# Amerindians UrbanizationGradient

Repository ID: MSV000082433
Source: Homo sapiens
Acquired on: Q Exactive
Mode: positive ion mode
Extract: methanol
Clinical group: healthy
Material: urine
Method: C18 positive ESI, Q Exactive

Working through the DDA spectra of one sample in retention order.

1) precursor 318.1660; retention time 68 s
70.0292: 7 (C3H4NO+), 74.0240: 4, 85.0286: 12 (C4H5O2+), 86.0967: 51 (C5H12N+), 88.0395: 6 (C3H6NO2+), 100.0394: 7 (C4H6NO2+), 102.0551: 5 (C4H8NO2+), 110.0717: 4 (C5H8N3+), 113.0711: 6 (C5H9N2O+), 114.0552: 5 (C5H8NO2+), 114.0664: 4 (C4H8N3O+), 115.0754: 5 (C6H11O2+), 123.0442: 10 (C7H7O2+ loss of C6H17N3O4), 125.0962: 4, 132.1021: 40 (C6H14NO2+ loss of C7H10N2O4), 141.0547: 17 (C7H9O3+ loss of C6H15N3O3), 141.0660: 8 (C6H9N2O2+ loss of C7H15NO4), 142.0496: 14 (C6H8NO3+ loss of C7H16N2O3), 143.0706: 15 (C7H11O3+ loss of C6H13N3O3), 143.1181: 7 (C7H15N2O+ loss of C6H9NO5), 159.0767: 100 (C6H11N2O3+ loss of C7H13NO3), 165.0549: 6 (C9H9O3+ loss of C4H15N3O3), 173.1288: 5 (C8H17N2O2+ loss of C5H7NO4), 187.0716: 41 (C7H11N2O4+ loss of C6H13NO2), 189.1234: 7 (C8H17N2O3+ loss of C5H7NO3), 201.1233: 4, 203.1394: 4 (C9H19N2O3+ loss of C4H5NO3), 215.1395: 6 (C10H19N2O3+ loss of C3H5NO3)
Annotation: C13H24N3O6+; most likely C13H23N3O6 as [M+H]+. No structure assigned. Estimated probability 0.93.

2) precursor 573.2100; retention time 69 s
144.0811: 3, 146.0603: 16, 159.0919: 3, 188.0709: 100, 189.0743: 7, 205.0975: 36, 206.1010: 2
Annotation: Not annotated.

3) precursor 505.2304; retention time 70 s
81.0702: 9 (C6H9+), 83.0606: 10 (C4H7N2+), 84.0446: 49 (C4H6NO+), 101.0712: 16 (C4H9N2O+), 102.0552: 9 (C4H8NO2+), 109.0651: 22 (C7H9O+), 126.0916: 8 (C7H12NO+), 127.0755: 25 (C7H11O2+), 129.0660: 50 (C5H9N2O2+), 130.0501: 67 (C5H8NO3+), 137.0599: 77 (C8H9O2+), 146.0603: 14 (C9H8NO+), 147.0765: 29 (C5H11N2O3+), 151.0393: 9 (C8H7O3+), 154.0865: 32 (C8H12NO2+), 155.0705: 17 (C8H11O3+), 156.9952: 7, 172.0971: 100 (C8H14NO3+), 173.0813: 10 (C8H13O4+), 188.0709: 86 (C11H10NO2+), 205.0977: 24 (C11H13N2O2+), 238.1078: 20 (C12H16NO4+), 255.1351: 9 (C12H19N2O4+), 256.1187: 16 (C12H18NO5+), 265.1184: 39 (C13H17N2O4+), 283.1289: 53 (C13H19N2O5+), 284.1112: 23 (C11H16N4O5+•), 301.1393: 77 (C13H21N2O6+)
Annotation: C24H33N4O8+; most likely C24H32N4O8 as [M+H]+. No structure assigned. Class: Carboxylic acids and derivatives. Estimated probability 0.96.

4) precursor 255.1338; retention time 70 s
76.0397: 10 (C2H6NO2+ loss of C10H13NO2), 82.0654: 29 (C5H8N+ loss of C7H11NO4), 84.0810: 89 (C5H10N+ loss of C7H9NO4), 105.0336: 44 (C7H5O+ loss of C5H14N2O3), 112.0507: 80, 124.0757: 10 (C7H10NO+ loss of C5H9NO3), 126.0915: 29 (C7H12NO+ loss of C5H7NO3), 134.0965: 42 (C9H12N+ loss of C3H7NO4), 136.0760: 10 (C8H10NO+ loss of C4H9NO3), 137.0599: 62 (C8H9O2+ loss of C4H10N2O2), 138.0634: 9, 146.0965: 8 (C10H12N+ loss of C2H7NO4), 148.1120: 11 (C10H14N+ loss of C2H5NO4), 149.1074: 15 (C9H13N2+ loss of C3H6O4), 150.0916: 49 (C9H12NO+ loss of C3H7NO3), 167.1181: 100 (C9H15N2O+ loss of C3H4O3), 177.1025: 16 (C10H13N2O+ loss of C2H6O3), 179.0705: 13 (C10H11O3+ loss of C2H8N2O), 191.1181: 12 (C11H15N2O+ loss of CH2O2 + H2O), 192.1020: 24 (C11H14NO2+ loss of CH5NO2), 197.1286: 13 (C10H17N2O2+ loss of C2H2O2), 208.0971: 16 (C11H14NO3+ loss of CH5NO), 209.0971: 62, 209.1285: 99 (C11H17N2O2+ loss of CH2O2), 213.1237: 19 (C10H17N2O3+ loss of C2H2O), 219.1137: 14 (C12H15N2O2+ loss of 2 H2O), 237.1239: 23 (C12H17N2O3+ loss of H2O), 255.1339: 46 (C12H19N2O4+ (precursor))
Annotation: Tentative composition C12H19N2O4+. Class: Carboxylic acids and derivatives. Estimated probability 0.77.
Ranked candidates for C12H18N2O4 [M+H]+: 2-acetamido-6-(5-oxo-2H-pyrrol-1-yl)hexanoic acid, CC(=O)NC(CCCCN1CC=CC1=O)C(=O)O: 0.08; pyrraline, NC(CCCCn1c(C=O)ccc1CO)C(=O)O: 0.04; CC#CC(=O)NCCCCC(NC(C)=O)C(=O)O (in silico): 0.04; none of these: 0.84

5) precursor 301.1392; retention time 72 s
81.0702: 29 (C6H9+), 83.0606: 17 (C4H7N2+), 84.0446: 88 (C4H6NO+), 85.0286: 27 (C4H5O2+), 85.0650: 12 (C5H9O+), 93.0701: 6 (C7H9+), 101.0711: 22 (C4H9N2O+), 102.0551: 15 (C4H8NO2+ loss of C9H13NO4), 109.0650: 41 (C7H9O+ loss of C6H12N2O5), 111.0806: 6 (C7H11O+ loss of C6H10N2O5), 113.0599: 6 (C6H9O2+ loss of C7H12N2O4), 126.0914: 15 (C7H12NO+ loss of C6H9NO5), 127.0755: 40 (C7H11O2+ loss of C6H10N2O4), 129.0660: 54 (C5H9N2O2+ loss of C8H12O4), 130.0500: 92 (C5H8NO3+ loss of C8H13NO3), 137.0599: 100 (C8H9O2+ loss of C5H12N2O4), 147.0766: 32 (C5H11N2O3+ loss of C8H10O3), 154.0865: 44 (C8H12NO2+ loss of C5H9NO4), 155.0705: 22 (C8H11O3+ loss of C5H10N2O3), 172.0970: 90 (C8H14NO3+ loss of C5H7NO3), 173.0810: 10 (C8H13O4+ loss of C5H8N2O2), 237.1234: 6 (C12H17N2O3+ loss of CH2O2 + H2O), 238.1077: 17 (C12H16NO4+ loss of CH5NO2), 245.0332: 7, 256.1178: 10 (C12H18NO5+ loss of CH3NO), 265.1183: 22 (C13H17N2O4+ loss of 2 H2O), 283.1288: 11 (C13H19N2O5+ loss of H2O), 301.1390: 5 (C13H21N2O6+ (precursor))
Annotation: Ion formula C13H21N2O6+; adduct and structure open. Class: Carboxylic acids and derivatives. Estimated probability 1.00.

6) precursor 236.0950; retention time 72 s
55.0548: 13 (C4H7+ loss of C5H11NO4S), 69.0703: 12 (C5H9+ loss of C4H9NO4S), 75.0266: 26 (C3H7S+ loss of C6H11NO4), 84.0446: 24 (C4H6NO+ loss of C5H12O3S), 87.0265: 12 (C4H7S+ loss of C5H11NO4), 88.0395: 17 (C3H6NO2+ loss of C6H12O2S), 97.0649: 6 (C6H9O+ loss of C3H9NO3S), 105.0006: 14 (C3H5O2S+ loss of C6H13NO2), 105.0372: 23 (C4H9OS+ loss of C5H9NO3), 113.0421: 19 (C6H9S+ loss of C3H9NO4), 115.0755: 13 (C6H11O2+ loss of C3H7NO2S), 118.0322: 7 (C4H8NOS+ loss of C5H10O3), 122.0272: 45 (C3H8NO2S+ loss of C6H10O2), 130.0501: 100 (C5H8NO3+ loss of C4H10OS), 131.0527: 33, 134.0272: 9 (C4H8NO2S+ loss of C5H10O2), 146.0273: 6 (C5H8NO2S+ loss of C4H10O2), 152.0708: 29 (C8H10NO2+ loss of CH8O2S), 159.0477: 27 (C7H11O2S+ loss of C2H7NO2), 162.0222: 30 (C5H8NO3S+ loss of C4H10O), 164.0378: 25 (C5H10NO3S+ loss of C4H8O), 172.0792: 5 (C8H14NOS+ loss of CH2O2 + H2O), 176.0742: 21 (C7H14NO2S+ loss of C2H4O2), 177.0582: 35 (C7H13O3S+ loss of C2H5NO), 194.0845: 9 (C7H16NO3S+ loss of C2H2O), 218.0845: 12 (C9H16NO3S+ loss of H2O), 219.0689: 5 (C9H15O4S+ loss of NH3), 236.0929: 5 (C9H18NO4S+ (precursor))
Annotation: C9H18NO4S+; most likely C9H17NO4S as [M+H]+. No structure assigned. Class: Carboxylic acids and derivatives. Estimated probability 0.96.
Ranked candidates for C9H17NO4S [M+H]+: 2-acetamido-3-(4-hydroxybutan-2-ylsulfanyl)propanoic acid, CC(=O)NC(CSC(C)CCO)C(=O)O: 0.12; CC(=O)NC(CSCC(C)CO)C(=O)O: 0.05; none of these: 0.83

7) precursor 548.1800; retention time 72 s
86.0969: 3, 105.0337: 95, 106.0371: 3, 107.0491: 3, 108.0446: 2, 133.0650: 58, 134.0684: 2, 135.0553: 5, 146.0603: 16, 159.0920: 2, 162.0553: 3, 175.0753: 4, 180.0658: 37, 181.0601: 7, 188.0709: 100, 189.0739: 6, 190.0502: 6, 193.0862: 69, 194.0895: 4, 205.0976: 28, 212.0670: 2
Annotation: No annotation.

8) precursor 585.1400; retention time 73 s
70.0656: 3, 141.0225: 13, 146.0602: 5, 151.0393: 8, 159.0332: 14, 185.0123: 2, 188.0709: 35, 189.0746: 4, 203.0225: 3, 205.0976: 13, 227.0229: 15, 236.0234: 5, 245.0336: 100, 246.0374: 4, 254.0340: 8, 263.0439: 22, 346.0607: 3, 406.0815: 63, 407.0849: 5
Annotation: Unassigned.

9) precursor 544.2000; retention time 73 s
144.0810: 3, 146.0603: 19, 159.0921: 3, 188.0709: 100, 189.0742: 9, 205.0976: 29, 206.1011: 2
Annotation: Unknown.

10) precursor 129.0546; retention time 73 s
55.0549: 63 (C4H7+ loss of C2H2O3), 56.0582: 2, 59.0497: 8 (C3H7O+ loss of C3H2O2), 69.0340: 100 (C4H5O+ loss of C2H4O2), 69.0703: 2, 70.0373: 3, 83.0494: 37 (C5H7O+ loss of CH2O2), 83.0858: 3, 84.0446: 20, 87.0443: 5 (C4H7O2+ loss of C2H2O), 101.0599: 8 (C5H9O2+ loss of CO), 111.0442: 26 (C6H7O2+ loss of H2O), 129.0548: 19 (C6H9O3+ (precursor))
Annotation: Ion formula C6H9O3+; adduct and structure open. May be an in-source fragment. Estimated probability 1.00.

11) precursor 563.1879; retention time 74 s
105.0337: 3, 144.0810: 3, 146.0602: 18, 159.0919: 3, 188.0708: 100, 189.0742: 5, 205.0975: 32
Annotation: Unknown.

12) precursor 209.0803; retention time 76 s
95.0492: 2, 99.0443: 3, 103.0543: 6 (C8H7+ loss of C3H6O4), 105.0337: 15 (C7H5O+ loss of C4H8O3), 117.0700: 3, 123.0442: 22 (C7H7O2+ loss of C4H6O2), 125.0711: 15, 126.0915: 4, 131.0494: 45 (C9H7O+ loss of C2H6O3), 135.0443: 6 (C8H7O2+ loss of C3H6O2), 145.0651: 4, 147.0444: 9 (C9H7O2+ loss of C2H6O2), 149.0600: 100 (C9H9O2+ loss of C2H4O2), 150.0636: 4, 151.0393: 4 (C8H7O3+ loss of C3H6O), 153.0660: 3, 162.0553: 38, 163.0586: 8, 163.0754: 4, 173.0718: 3, 190.0500: 2, 191.0701: 4, 191.0823: 3, 192.1018: 5
Annotation: Ion formula C11H13O4+; adduct and structure open. Estimated probability 1.00.
Ranked candidates: 5-(3,4-Dihydroxybenzyl)-4,5-dihydrofuran-2(3H)-one, O=C1CCC(Cc2ccc(O)c(O)c2)O1 as [M+H]+: 0.30; 4-Hydroxy-(3',4'-dihydroxyphenyl)-valeric acid, O=C(O)CCC(O)Cc1ccc(O)c(O)c1 as [M+H-H2O]+: 0.11; none of these: 0.59

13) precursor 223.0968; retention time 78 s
81.0702: 16 (C6H9+ loss of C6H6O4), 95.0857: 23 (C7H11+ loss of C5H4O4), 99.0441: 6 (C5H7O2+ loss of C7H8O2), 99.0806: 9 (C6H11O+ loss of C6H4O3), 103.0544: 8 (C8H7+ loss of C4H8O4), 105.0337: 17 (C7H5O+ loss of C5H10O3), 106.0370: 21, 107.0493: 14 (C7H7O+ loss of C5H8O3), 119.0492: 7 (C8H7O+ loss of C4H8O3), 120.0811: 7, 121.0650: 7 (C8H9O+ loss of C4H6O3), 123.0806: 22 (C8H11O+ loss of C4H4O3), 131.0494: 100 (C9H7O+ loss of C3H8O3), 136.0760: 97, 137.0600: 29 (C8H9O2+ loss of C4H6O2), 141.0912: 12 (C8H13O2+ loss of C4H2O2), 145.0650: 9 (C10H9O+ loss of C2H6O3), 147.0445: 24 (C9H7O2+ loss of C3H8O2), 149.0603: 9 (C9H9O2+ loss of C3H6O2), 161.0600: 8 (C10H9O2+ loss of C2H6O2), 163.0757: 84 (C10H11O2+ loss of C2H4O2), 165.0549: 24 (C9H9O3+ loss of C3H6O), 177.0906: 7 (C11H13O2+ loss of CH2O2), 178.0865: 22, 181.0866: 7 (C10H13O3+ loss of C2H2O), 182.0815: 19, 205.0846: 12, 206.0810: 7
Annotation: Ion formula C12H15O4+; adduct and structure open. May be an in-source fragment. Estimated probability 1.00.

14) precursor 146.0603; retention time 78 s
55.0549: 4, 76.0219: 4, 91.0544: 10 (C7H7+ loss of C2HNO), 104.0708: 4, 118.0653: 100 (C8H8N+ loss of CO), 119.0494: 8 (C8H7O+ loss of HCN), 119.0685: 5, 146.0603: 60 (C9H8NO+ (precursor))
Annotation: Ion formula C9H8NO+; adduct and structure open. Estimated probability 1.00.

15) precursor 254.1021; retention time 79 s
76.0397: 15 (C2H6NO2+ loss of C10H10O3), 82.0654: 4, 84.0811: 8 (C5H10N+ loss of C7H6O5), 105.0337: 5 (C7H5O+ loss of C5H11NO4), 110.0602: 3, 123.0443: 4, 128.0709: 4 (C6H10NO2+ loss of C6H6O3), 136.0759: 9 (C8H10NO+ loss of C4H6O4), 137.0600: 100 (C8H9O2+ loss of C4H7NO3), 138.0634: 3, 145.0650: 3, 146.0602: 8 (C9H8NO+ loss of C3H8O4), 148.0758: 3, 150.0916: 10 (C9H12NO+ loss of C3H4O4), 162.0918: 3, 166.0867: 6 (C9H12NO2+ loss of C3H4O3), 167.1182: 9, 176.0709: 11 (C10H10NO2+ loss of C2H6O3), 179.0707: 27 (C10H11O3+ loss of C2H5NO2), 191.0704: 7 (C11H11O3+ loss of CH5NO2), 195.0655: 6 (C10H11O4+ loss of C2H5NO), 208.0972: 18 (C11H14NO3+ loss of CH2O2), 209.0969: 9, 209.1284: 7, 218.0818: 5 (C12H12NO3+ loss of 2 H2O), 236.1279: 3, 237.0761: 7 (C12H13O5+ loss of NH3), 254.1027: 7 (C12H16NO5+ (precursor))
Annotation: C12H16NO5+; most likely C12H15NO5 as [M+H]+. No structure assigned. Class: Carboxylic acids and derivatives. Estimated probability 0.95.

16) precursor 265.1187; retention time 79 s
83.0607: 4 (C4H7N2+ loss of C9H10O4), 84.0446: 20 (C4H6NO+ loss of C9H11NO3), 91.0544: 16 (C7H7+ benzyl/tropylium), 101.0711: 4 (C4H9N2O+ loss of C9H8O3), 120.0445: 2, 129.0661: 13 (C5H9N2O2+ loss of C8H8O2), 130.0501: 100 (C5H8NO3+ from *C(CCC(N)=O)C(=O)O), 131.0536: 3, 132.0445: 6, 136.0759: 16 (C8H10NO+ from *NC(=O)Cc1ccccc1), 147.0766: 11 (C5H11N2O3+ from *NC(CCC(N)=O)C(=O)O), 247.0868: 4, 265.1187: 2 (C13H17N2O4+ (precursor))
Annotation: C13H16N2O4, seen as [M+H]+. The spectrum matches Phenylacetylglutamine, NC(=O)CCC(NC(=O)Cc1ccccc1)C(=O)O (MSI level 2). Class: Carboxylic acids and derivatives.

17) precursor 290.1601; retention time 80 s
59.0497: 4, 60.0814: 21 (C3H10N+), 84.0811: 3, 85.0287: 100 (C4H5O2+), 85.0650: 12 (C5H9O+), 86.0684: 6, 86.0966: 19 (C5H12N+), 88.0395: 4, 101.0235: 19 (C4H5O3+ loss of C9H19NO3), 101.0598: 3, 102.0551: 3, 105.0337: 5 (C7H5O+ loss of C6H19NO5), 115.0392: 3, 128.1073: 3, 129.0548: 48 (C6H9O3+ loss of C7H15NO3), 129.0914: 3, 130.0501: 5 (C5H8NO3+ loss of C8H16O3), 130.0865: 5 (C6H12NO2+ loss of C7H12O4), 131.0492: 8 (C9H7O+ loss of C4H17NO5), 132.0527: 3, 132.1021: 6 (C6H14NO2+ loss of C7H10O4), 144.1023: 6 (C7H14NO2+ loss of C6H10O4), 147.0656: 7 (C6H11O4+ loss of C7H13NO2), 149.0602: 3, 185.0449: 6, 199.0604: 5, 231.0869: 12 (C10H15O6+ loss of C3H9N), 290.1599: 75 (C13H24NO6+ (precursor))
Annotation: Fragments are those of a acylcarnitine. Mass fits CAR 6:1;O2, C13H23NO6, as [M+H]+.

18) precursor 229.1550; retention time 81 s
69.0703: 4, 70.0292: 2, 70.0656: 13 (C4H8N+ loss of C7H13NO3), 76.0397: 4 (C2H6NO2+ loss of C9H15NO), 81.0702: 4 (C6H9+ loss of C5H12N2O3), 86.0967: 61 (C5H12N+ loss of C6H9NO3), 99.0555: 3, 109.0650: 6 (C7H9O+ loss of C4H12N2O2), 112.1122: 2, 115.0504: 18 (C4H7N2O2+ loss of C7H14O), 116.0708: 100 (C5H10NO2+ loss of C6H11NO), 117.0744: 2, 127.0757: 4 (C7H11O2+ loss of C4H10N2O), 137.0600: 9 (C8H9O2+ loss of C3H12N2O), 138.0916: 7 (C8H12NO+ loss of C3H9NO2), 142.0865: 2, 147.1170: 3, 151.0394: 2, 153.0442: 4, 155.0706: 2, 155.1181: 30 (C8H15N2O+ loss of C3H6O2), 166.0865: 3, 183.1131: 31 (C9H15N2O2+ loss of C2H6O), 184.0973: 7 (C9H14NO3+ loss of C2H7N), 210.1325: 2, 212.0380: 2, 212.0921: 5, 229.1555: 21 (C11H21N2O3+ (precursor))
Annotation: C11H21N2O3+; most likely C11H20N2O3 as [M+H]+. No structure assigned. Class: Carboxylic acids and derivatives. Estimated probability 0.92.
Ranked candidates for C11H20N2O3 [M+H]+: H-Ile-Pro-OH, CCC(C)C(N)C(=O)N1CCCC1C(=O)O: 0.08; Leucylproline, CC(C)CC(N)C(=O)N1CCCC1C(=O)O: 0.06; none of these: 0.86

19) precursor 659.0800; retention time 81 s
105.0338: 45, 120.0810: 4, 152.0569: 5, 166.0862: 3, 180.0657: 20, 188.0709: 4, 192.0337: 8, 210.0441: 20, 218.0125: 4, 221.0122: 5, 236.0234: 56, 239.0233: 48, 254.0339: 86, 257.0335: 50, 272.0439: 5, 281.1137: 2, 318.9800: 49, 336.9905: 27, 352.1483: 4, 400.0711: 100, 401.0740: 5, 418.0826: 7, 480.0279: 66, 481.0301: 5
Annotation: Unassigned.

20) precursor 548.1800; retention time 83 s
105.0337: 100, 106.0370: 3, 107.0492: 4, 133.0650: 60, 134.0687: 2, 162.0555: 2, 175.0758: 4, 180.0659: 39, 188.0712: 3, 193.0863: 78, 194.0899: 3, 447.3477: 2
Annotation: Unknown.
